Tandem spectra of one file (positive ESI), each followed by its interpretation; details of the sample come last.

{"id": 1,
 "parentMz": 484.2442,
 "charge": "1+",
 "data": [[55.0548,4.6,"C4H7+"],[83.0858,7.3,"C6H11+"],[126.0913,11.3,"C7H12NO+"],[152.0706,8.9,"C8H10NO2+"],[180.1026,5.5,"C10H14NO2+"],[271.1444,6.3,"C16H19N2O2+"],[331.1656,27.6,"C18H23N2O4+"],[359.1605,100.0,"C19H23N2O5+"],[484.2457,6.4,"C26H34N3O6+ (precursor)"]]}
Interpretation: Composition C26H34N3O6+; not identified further. (p = 0.98). tR 216 s.

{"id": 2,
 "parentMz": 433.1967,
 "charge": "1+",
 "data": [[55.0548,4.8,"C4H7+"],[83.0859,10.0,"C6H11+"],[86.0966,6.0,"C5H12N+"],[101.0236,20.2,"C4H5O3+"],[124.0757,12.0,"C7H10NO+"],[126.0915,15.9,"C7H12NO+"],[138.0916,15.0,"C8H12NO+"],[148.0759,17.9,"C9H10NO+"],[160.0766,6.2,"C10H10NO+"],[166.0864,56.8,"C9H12NO2+"],[168.1025,7.2,"C9H14NO2+"],[180.1022,17.8,"C10H14NO2+"],[188.0701,9.6,"C11H10NO2+"],[194.0813,6.6,"C10H12NO3+"],[202.0866,10.5,"C12H12NO2+"],[206.0201,5.3],[206.0808,22.1,"C11H12NO3+"],[216.1017,8.3,"C13H14NO2+"],[220.0973,17.2,"C12H14NO3+"],[224.9930,5.7],[230.0819,6.4,"C13H12NO3+"],[240.1440,5.8,"C9H22NO6+"],[248.0922,18.8,"C13H14NO4+"],[262.1065,9.6,"C14H16NO4+"],[266.1024,100.0,"C13H16NO5+"],[276.0881,14.2],[290.1020,22.9,"C15H16NO5+"],[294.0974,56.2,"C14H16NO6+"],[296.1142,5.6],[308.1133,17.1,"C15H18NO6+"],[333.1706,5.0,"C19H25O5+"],[388.1771,8.2],[414.3439,6.3],[415.1855,10.9,"C22H27N2O6+ loss of H2O"],[416.1715,6.5,"C22H26NO7+ loss of NH3"],[433.1950,30.4,"C22H29N2O7+ (precursor)"]]}
Interpretation: Composition C22H29N2O7+; not identified further. (p = 0.98). tR 209 s.

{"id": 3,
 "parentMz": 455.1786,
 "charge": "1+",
 "data": [[53.0080,3.6],[55.0548,5.1,"C4H7+"],[55.9110,3.4],[70.0655,8.0,"C4H8N+"],[72.0810,4.4,"C4H10N+"],[83.0857,6.1,"C6H11+"],[84.0809,10.9,"C5H10N+"],[86.0966,7.7,"C5H12N+"],[109.1013,4.1,"C8H13+"],[126.0914,18.7,"C7H12NO+"],[168.1022,13.8,"C9H14NO2+"],[180.1018,7.3,"C10H14NO2+"],[285.7672,4.3],[303.9391,5.6],[317.0873,6.1,"C14H16NNaO6+•"],[327.1675,9.4,"C17H24N2NaO3+"],[355.1646,5.2,"C20H23N2O4+"],[455.1781,100.0,"C22H28N2NaO7+ (precursor)"]]}
Interpretation: Composition C22H28N2NaO7+; not identified further. Another ion of the same compound would help confirm this. (p = 0.92). tR 214 s.

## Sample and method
Organism or sample type: Homo sapiens
MS platform: Q Exactive
Run details: material: feces; treatment: Rox diet; time: 14 days after diet start; clinical group: rheumatoid arthritis
Project: Pilot Data - Human Rheumatoid arthritis
Repository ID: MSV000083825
